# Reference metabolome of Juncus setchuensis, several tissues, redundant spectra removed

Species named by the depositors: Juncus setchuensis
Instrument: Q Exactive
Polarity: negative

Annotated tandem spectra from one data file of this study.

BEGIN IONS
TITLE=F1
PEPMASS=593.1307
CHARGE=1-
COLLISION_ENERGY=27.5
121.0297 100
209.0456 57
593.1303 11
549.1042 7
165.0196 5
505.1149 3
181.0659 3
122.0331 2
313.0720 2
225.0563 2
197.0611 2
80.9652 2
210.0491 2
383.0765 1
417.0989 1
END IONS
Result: Ion C30H25O13-, likely [M-H]- of C30H26O13; structure open. Estimated probability 0.93.
Assigned peaks: 121.0297 = C7H5O2-; 165.0196 = C8H5O4-; 209.0456 = C10H9O5-; 549.1042 = C28H21O12- (C2H4O lost); 593.1303 = C30H25O13- precursor
Structure candidates for C30H26O13 [M-H]-, most likely first: 29% O=C(O)c1ccc(C(=O)OCCOC(=O)c2ccc(C(=O)OCCOC(=O)c3ccc(C(=O)OCCO)cc3)cc2)cc1; 71% none of these

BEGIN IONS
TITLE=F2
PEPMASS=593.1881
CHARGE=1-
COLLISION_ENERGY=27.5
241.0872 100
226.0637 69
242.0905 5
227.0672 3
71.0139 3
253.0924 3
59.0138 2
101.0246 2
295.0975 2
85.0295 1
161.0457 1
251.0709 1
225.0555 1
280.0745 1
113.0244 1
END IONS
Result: Ion formula C28H33O14-; adduct and structure open. Estimated probability 0.96.
Assigned peaks: 226.0637 = C14H10O3-•; 241.0872 = C15H13O3-

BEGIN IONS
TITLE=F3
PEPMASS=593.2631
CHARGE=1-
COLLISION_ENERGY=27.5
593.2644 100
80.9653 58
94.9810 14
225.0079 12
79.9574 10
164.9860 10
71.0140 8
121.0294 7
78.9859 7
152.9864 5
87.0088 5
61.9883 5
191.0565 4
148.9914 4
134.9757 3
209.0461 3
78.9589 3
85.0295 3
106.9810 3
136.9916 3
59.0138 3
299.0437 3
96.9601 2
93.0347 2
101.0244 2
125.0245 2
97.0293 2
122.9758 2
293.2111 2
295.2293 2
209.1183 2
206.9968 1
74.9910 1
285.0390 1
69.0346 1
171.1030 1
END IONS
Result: Ion C27H45O12S-, likely [M-H]- of C27H46O12S; structure open. Estimated probability 0.94.
Assigned peaks: 59.0138 = C2H3O2-; 71.0140 = C3H3O2-; 78.9859 = CH3O2S-; 80.9653 = HO3S-; 85.0295 = C4H5O2-; 87.0088 = C3H3O3-; 93.0347 = C6H5O-; 94.9810 = CH3O3S-; 96.9601 = HO4S-; 101.0244 = C4H5O3-; 106.9810 = C2H3O3S-; 121.0294 = C7H5O2-; 134.9757 = C3H3O4S-; 136.9916 = C3H5O4S-; 148.9914 = C4H5O4S-; 152.9864 = C3H5O5S-; 164.9860 = C4H5O5S-; 191.0565 = C7H11O6-; 209.0461 = C10H9O5-; 225.0079 = C6H9O7S-; 593.2644 = C27H45O12S- precursor
